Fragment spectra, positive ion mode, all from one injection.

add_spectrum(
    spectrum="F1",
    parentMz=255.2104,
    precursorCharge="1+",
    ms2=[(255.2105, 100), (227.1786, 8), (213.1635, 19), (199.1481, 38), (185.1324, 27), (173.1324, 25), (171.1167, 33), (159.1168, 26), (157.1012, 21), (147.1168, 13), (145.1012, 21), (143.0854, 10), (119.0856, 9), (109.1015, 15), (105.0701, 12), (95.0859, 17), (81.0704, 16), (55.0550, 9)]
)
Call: The ion is C19H27+. Retention time: 7.7 min.
Annotated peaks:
55.0550 = C4H7+
81.0704 = C6H9+
95.0859 = C7H11+
105.0701 = C8H9+
109.1015 = C8H13+
119.0856 = C9H11+
143.0854 = C11H11+
145.1012 = C11H13+
147.1168 = C11H15+
157.1012 = C12H13+
159.1168 = C12H15+
171.1167 = C13H15+
173.1324 = C13H17+
185.1324 = C14H17+
199.1481 = C15H19+
213.1635 = C16H21+
255.2105 = C19H27+ precursor

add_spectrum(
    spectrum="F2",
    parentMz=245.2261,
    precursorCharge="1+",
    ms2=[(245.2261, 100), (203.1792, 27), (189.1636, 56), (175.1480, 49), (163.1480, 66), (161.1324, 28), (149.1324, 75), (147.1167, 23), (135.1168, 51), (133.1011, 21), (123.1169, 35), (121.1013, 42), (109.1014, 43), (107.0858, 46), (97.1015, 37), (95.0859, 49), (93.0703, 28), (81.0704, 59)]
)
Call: The ion is C18H29+. Retention time: 7.7 min.
Annotated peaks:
81.0704 = C6H9+
93.0703 = C7H9+
95.0859 = C7H11+
97.1015 = C7H13+
107.0858 = C8H11+
109.1014 = C8H13+
123.1169 = C9H15+
135.1168 = C10H15+
147.1167 = C11H15+
149.1324 = C11H17+
161.1324 = C12H17+
163.1480 = C12H19+
175.1480 = C13H19+
189.1636 = C14H21+
203.1792 = C15H23+
245.2261 = C18H29+ precursor

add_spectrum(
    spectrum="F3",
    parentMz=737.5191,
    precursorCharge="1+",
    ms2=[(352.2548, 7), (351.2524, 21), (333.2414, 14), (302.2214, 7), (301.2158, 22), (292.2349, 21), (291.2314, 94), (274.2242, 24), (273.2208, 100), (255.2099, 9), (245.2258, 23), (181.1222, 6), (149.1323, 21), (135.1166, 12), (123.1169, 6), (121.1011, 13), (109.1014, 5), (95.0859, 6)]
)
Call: The ion is C42H73O10+. Retention time: 7.7 min.
Annotated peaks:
95.0859 = C7H11+
109.1014 = C8H13+
123.1169 = C9H15+
135.1166 = C10H15+
149.1323 = C11H17+
181.1222 = C11H17O2+
245.2258 = C18H29+
273.2208 = C19H29O+
291.2314 = C19H31O2+
301.2158 = C20H29O2+
351.2524 = C21H35O4+

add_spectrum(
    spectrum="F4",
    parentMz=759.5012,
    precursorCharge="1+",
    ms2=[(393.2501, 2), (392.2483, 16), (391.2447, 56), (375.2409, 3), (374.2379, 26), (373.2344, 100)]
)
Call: The ion is C42H72NaO10+. Another ion of the same compound would help confirm this. Retention time: 7.7 min.
Annotated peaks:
373.2344 = C21H34NaO4+

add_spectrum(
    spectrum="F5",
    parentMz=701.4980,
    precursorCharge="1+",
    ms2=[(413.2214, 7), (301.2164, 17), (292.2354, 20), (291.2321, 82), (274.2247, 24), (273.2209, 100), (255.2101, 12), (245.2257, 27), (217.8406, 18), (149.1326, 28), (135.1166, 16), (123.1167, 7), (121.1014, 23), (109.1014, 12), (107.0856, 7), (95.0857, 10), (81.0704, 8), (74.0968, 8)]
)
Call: The ion is C42H69O8+. Retention time: 7.7 min.
Annotated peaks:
81.0704 = C6H9+
95.0857 = C7H11+
107.0856 = C8H11+
109.1014 = C8H13+
123.1167 = C9H15+
135.1166 = C10H15+
149.1326 = C11H17+
245.2257 = C18H29+
255.2101 = C19H27+
273.2209 = C19H29O+
291.2321 = C19H31O2+
301.2164 = C20H29O2+
Chance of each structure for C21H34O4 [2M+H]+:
C=C1CCC2C(C)(C(=O)OC)CCCC2(C)C1CCC(C)CC(=O)O (0.14)
none of these (0.86)

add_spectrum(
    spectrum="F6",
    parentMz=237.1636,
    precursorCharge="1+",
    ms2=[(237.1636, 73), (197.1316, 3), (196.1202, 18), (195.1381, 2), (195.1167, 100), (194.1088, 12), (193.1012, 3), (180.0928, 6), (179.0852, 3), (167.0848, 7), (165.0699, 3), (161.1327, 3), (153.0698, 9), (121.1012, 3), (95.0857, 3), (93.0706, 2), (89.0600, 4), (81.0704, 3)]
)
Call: The ion is C18H21+. Retention time: 7.7 min.
Annotated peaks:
153.0698 = C12H9+
167.0848 = C13H11+
194.1088 = C15H14+•
195.1167 = C15H15+
237.1636 = C18H21+ precursor

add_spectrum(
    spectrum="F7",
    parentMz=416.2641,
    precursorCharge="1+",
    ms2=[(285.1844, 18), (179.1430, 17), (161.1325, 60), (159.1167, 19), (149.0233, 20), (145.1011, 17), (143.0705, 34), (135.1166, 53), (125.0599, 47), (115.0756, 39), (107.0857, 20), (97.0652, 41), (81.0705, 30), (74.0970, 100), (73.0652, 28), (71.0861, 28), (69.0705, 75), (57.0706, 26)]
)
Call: The ion is C21H38NO7+. Retention time: 7.7 min.
Annotated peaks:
57.0706 = C4H9+
69.0705 = C5H9+
71.0861 = C5H11+
73.0652 = C4H9O+
81.0705 = C6H9+
97.0652 = C6H9O+
107.0857 = C8H11+
115.0756 = C6H11O2+
125.0599 = C7H9O2+
135.1166 = C10H15+
143.0705 = C7H11O3+
145.1011 = C11H13+
149.0233 = C8H5O3+
159.1167 = C12H15+
161.1325 = C12H17+
179.1430 = C12H19O+
285.1844 = C19H25O2+

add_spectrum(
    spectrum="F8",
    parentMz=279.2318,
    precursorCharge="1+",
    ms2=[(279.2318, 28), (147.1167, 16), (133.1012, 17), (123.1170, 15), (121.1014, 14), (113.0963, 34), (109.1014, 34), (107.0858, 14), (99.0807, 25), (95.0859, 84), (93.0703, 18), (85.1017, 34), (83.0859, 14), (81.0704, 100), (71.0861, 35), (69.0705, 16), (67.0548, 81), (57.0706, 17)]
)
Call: The ion is C18H31O2+. Class: Fatty Acyls. Retention time: 7.8 min.
Annotated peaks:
57.0706 = C4H9+
67.0548 = C5H7+
69.0705 = C5H9+
71.0861 = C5H11+
81.0704 = C6H9+
83.0859 = C6H11+
85.1017 = C6H13+
93.0703 = C7H9+
95.0859 = C7H11+
99.0807 = C6H11O+
107.0858 = C8H11+
109.1014 = C8H13+
113.0963 = C7H13O+
123.1170 = C9H15+
147.1167 = C11H15+
279.2318 = C18H31O2+ precursor

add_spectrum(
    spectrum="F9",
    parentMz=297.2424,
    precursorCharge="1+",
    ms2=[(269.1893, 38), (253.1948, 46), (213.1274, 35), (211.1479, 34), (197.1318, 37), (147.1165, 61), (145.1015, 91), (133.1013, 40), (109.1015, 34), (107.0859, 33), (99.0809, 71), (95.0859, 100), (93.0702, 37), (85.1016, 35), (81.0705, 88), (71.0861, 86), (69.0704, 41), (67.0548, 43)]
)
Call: The ion is C18H33O3+. Retention time: 7.8 min.
Annotated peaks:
67.0548 = C5H7+
69.0704 = C5H9+
71.0861 = C5H11+
81.0705 = C6H9+
85.1016 = C6H13+
93.0702 = C7H9+
95.0859 = C7H11+
99.0809 = C6H11O+
107.0859 = C8H11+
109.1015 = C8H13+
145.1015 = C11H13+
147.1165 = C11H15+

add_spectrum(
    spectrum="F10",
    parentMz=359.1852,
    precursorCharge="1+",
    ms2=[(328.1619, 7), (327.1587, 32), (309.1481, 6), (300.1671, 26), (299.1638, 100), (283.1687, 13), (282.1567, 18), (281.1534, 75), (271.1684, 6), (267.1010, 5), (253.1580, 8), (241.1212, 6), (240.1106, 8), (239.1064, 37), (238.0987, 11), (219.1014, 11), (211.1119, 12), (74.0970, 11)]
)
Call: C21H27O5+; most likely C21H26O5 as [M+H]+. No structure assigned. Retention time: 7.9 min.
Annotated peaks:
211.1119 = C15H15O+
219.1014 = C13H15O3+
238.0987 = C16H14O2+•
239.1064 = C16H15O2+
253.1580 = C18H21O+
281.1534 = C19H21O2+
283.1687 = C19H23O2+
299.1638 = C19H23O3+
309.1481 = C20H21O3+
327.1587 = C20H23O4+

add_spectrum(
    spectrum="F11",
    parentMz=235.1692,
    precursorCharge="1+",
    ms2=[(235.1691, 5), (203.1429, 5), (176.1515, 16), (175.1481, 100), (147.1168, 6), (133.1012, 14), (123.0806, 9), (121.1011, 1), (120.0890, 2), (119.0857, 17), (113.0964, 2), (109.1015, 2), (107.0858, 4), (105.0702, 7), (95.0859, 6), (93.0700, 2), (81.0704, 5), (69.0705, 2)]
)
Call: The ion is C15H23O2+. Retention time: 7.9 min.
Annotated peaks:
81.0704 = C6H9+
95.0859 = C7H11+
105.0702 = C8H9+
119.0857 = C9H11+
123.0806 = C8H11O+
147.1168 = C11H15+
175.1481 = C13H19+
203.1429 = C14H19O+
235.1691 = C15H23O2+ precursor
Chance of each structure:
COC(=O)C1CCC=C2C1CC1CC2C1(C)C as [M+H]+ (0.05)
C=C1C(O)CCC2C1(C)CCCC2(C)C(=O)OC as [M+H-H2O]+ (0.05)
C=CC1=CCCC2C1CCCC2(C)C(=O)OC as [M+H]+ (0.05)
COC(=O)C1(C)CC23CCC(O)C(C)(C)C2CC13 as [M+H-H2O]+ (0.05)
C=C(C)C1CCC2=CCCC(C(=O)OC)C2C1 as [M+H]+ (0.04)
none of these (0.76)

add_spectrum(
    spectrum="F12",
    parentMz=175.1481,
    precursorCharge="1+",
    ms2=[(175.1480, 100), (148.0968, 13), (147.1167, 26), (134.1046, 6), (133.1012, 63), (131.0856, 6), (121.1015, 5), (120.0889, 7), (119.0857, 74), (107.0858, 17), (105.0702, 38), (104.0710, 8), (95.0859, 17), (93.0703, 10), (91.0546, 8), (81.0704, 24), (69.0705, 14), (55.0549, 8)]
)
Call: The ion is C13H19+. Retention time: 7.9 min.
Annotated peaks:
55.0549 = C4H7+
69.0705 = C5H9+
81.0704 = C6H9+
91.0546 = C7H7+
93.0703 = C7H9+
95.0859 = C7H11+
105.0702 = C8H9+
107.0858 = C8H11+
119.0857 = C9H11+
131.0856 = C10H11+
147.1167 = C11H15+
175.1480 = C13H19+ precursor
Chance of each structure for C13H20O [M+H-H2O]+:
2,5,5-trimethyl-1,3,6,7-tetrahydronaphthalen-2-ol, CC1(O)CC=C2C(=CCCC2(C)C)C1 (0.12)
CC1=CC2=CC(O)CC(C)(C)C2CC1 (in silico) (0.03)
none of these (0.85)

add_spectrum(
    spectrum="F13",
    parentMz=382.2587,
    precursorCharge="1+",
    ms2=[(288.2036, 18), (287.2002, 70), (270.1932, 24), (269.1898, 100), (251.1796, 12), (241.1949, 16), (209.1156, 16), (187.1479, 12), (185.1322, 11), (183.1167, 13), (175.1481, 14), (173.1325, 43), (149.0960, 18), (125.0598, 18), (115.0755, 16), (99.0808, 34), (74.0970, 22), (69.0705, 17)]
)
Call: The ion is C21H36NO5+. Retention time: 7.9 min.
Annotated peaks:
69.0705 = C5H9+
99.0808 = C6H11O+
115.0755 = C6H11O2+
125.0598 = C7H9O2+
149.0960 = C10H13O+
173.1325 = C13H17+
175.1481 = C13H19+
183.1167 = C14H15+
185.1322 = C14H17+
187.1479 = C14H19+
241.1949 = C18H25+
251.1796 = C19H23+
269.1898 = C19H25O+
287.2002 = C19H27O2+

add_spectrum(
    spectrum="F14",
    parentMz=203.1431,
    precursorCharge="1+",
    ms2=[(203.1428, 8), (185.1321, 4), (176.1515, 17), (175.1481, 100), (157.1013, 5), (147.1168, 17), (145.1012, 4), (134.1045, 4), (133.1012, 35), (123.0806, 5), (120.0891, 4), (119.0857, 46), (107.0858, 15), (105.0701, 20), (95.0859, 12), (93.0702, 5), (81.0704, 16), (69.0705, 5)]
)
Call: The ion is C14H19O+. Retention time: 7.9 min.
Annotated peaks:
69.0705 = C5H9+
81.0704 = C6H9+
93.0702 = C7H9+
95.0859 = C7H11+
105.0701 = C8H9+
107.0858 = C8H11+
119.0857 = C9H11+
123.0806 = C8H11O+
147.1168 = C11H15+
157.1013 = C12H13+
175.1481 = C13H19+
203.1428 = C14H19O+ precursor

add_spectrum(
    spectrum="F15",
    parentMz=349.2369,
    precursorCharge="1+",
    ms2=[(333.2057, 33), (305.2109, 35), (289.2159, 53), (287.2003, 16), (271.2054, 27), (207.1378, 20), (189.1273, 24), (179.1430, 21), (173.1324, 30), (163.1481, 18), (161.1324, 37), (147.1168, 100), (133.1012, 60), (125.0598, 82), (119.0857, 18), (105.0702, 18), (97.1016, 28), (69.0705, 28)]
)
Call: C21H33O4+; most likely C21H32O4 as [M+H]+. No structure assigned. Retention time: 7.9 min.
Annotated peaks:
69.0705 = C5H9+
97.1016 = C7H13+
105.0702 = C8H9+
119.0857 = C9H11+
125.0598 = C7H9O2+
147.1168 = C11H15+
161.1324 = C12H17+
163.1481 = C12H19+
173.1324 = C13H17+
179.1430 = C12H19O+
189.1273 = C13H17O+
207.1378 = C13H19O2+
271.2054 = C19H27O+
287.2003 = C19H27O2+
289.2159 = C19H29O2+
305.2109 = C19H29O3+
333.2057 = C20H29O4+

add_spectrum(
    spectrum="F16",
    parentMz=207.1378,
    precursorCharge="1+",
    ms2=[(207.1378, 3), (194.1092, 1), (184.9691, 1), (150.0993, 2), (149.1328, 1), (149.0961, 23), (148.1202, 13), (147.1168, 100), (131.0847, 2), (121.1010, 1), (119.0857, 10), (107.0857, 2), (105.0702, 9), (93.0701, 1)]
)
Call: The ion is C13H19O2+. Retention time: 7.9 min.
Annotated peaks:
105.0702 = C8H9+
119.0857 = C9H11+
147.1168 = C11H15+
149.0961 = C10H13O+
207.1378 = C13H19O2+ precursor

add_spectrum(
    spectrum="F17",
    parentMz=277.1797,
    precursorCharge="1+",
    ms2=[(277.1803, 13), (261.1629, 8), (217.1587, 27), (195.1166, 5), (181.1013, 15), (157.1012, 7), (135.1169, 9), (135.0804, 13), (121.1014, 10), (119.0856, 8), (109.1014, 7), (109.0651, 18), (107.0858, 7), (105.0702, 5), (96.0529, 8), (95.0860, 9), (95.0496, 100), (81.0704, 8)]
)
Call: The ion is C17H25O3+. Class: Prenol lipids. Retention time: 7.9 min.
Annotated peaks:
81.0704 = C6H9+
95.0496 = C6H7O+
95.0860 = C7H11+
105.0702 = C8H9+
107.0858 = C8H11+
109.0651 = C7H9O+
109.1014 = C8H13+
119.0856 = C9H11+
135.0804 = C9H11O+
135.1169 = C10H15+
157.1012 = C12H13+
181.1013 = C14H13+
195.1166 = C15H15+
217.1587 = C15H21O+
277.1803 = C17H25O3+ precursor

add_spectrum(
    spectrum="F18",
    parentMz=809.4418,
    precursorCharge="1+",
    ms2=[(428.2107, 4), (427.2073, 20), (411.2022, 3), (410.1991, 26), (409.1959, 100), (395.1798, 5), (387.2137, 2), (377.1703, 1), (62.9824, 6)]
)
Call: No confident match or formula. Retention time: 7.9 min.

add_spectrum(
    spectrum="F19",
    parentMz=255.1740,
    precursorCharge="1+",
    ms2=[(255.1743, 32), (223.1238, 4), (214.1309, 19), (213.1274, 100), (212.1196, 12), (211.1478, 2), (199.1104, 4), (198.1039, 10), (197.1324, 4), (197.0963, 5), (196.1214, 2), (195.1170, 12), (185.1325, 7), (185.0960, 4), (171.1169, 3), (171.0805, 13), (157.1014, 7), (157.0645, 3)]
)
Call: The ion is C18H23O+. Retention time: 7.9 min.
Annotated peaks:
157.1014 = C12H13+
171.0805 = C12H11O+
185.0960 = C13H13O+
185.1325 = C14H17+
195.1170 = C15H15+
197.0963 = C14H13O+
197.1324 = C15H17+
198.1039 = C14H14O+•
212.1196 = C15H16O+•
213.1274 = C15H17O+
255.1743 = C18H23O+ precursor

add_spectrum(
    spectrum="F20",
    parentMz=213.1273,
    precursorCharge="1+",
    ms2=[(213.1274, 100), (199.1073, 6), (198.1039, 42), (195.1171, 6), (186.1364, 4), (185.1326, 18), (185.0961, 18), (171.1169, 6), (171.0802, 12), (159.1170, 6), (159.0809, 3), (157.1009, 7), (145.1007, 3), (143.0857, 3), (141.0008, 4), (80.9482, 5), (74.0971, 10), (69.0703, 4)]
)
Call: The ion is C15H17O+. May be an in-source fragment of F19. Retention time: 8.0 min.
Annotated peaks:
69.0703 = C5H9+
143.0857 = C11H11+
145.1007 = C11H13+
157.1009 = C12H13+
159.0809 = C11H11O+
159.1170 = C12H15+
171.0802 = C12H11O+
171.1169 = C13H15+
185.0961 = C13H13O+
185.1326 = C14H17+
195.1171 = C15H15+
198.1039 = C14H14O+•
213.1274 = C15H17O+ precursor

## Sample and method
Source given for the study: environmental samples
Instrument: Q Exactive HF
Preparation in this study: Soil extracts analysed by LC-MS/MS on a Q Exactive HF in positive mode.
Setting: forest
Material: forest soil
Method: positive mode LC-MS/MS, Q Exactive HF
Title: Tuebingen Forest Soil Meta-Metabolome
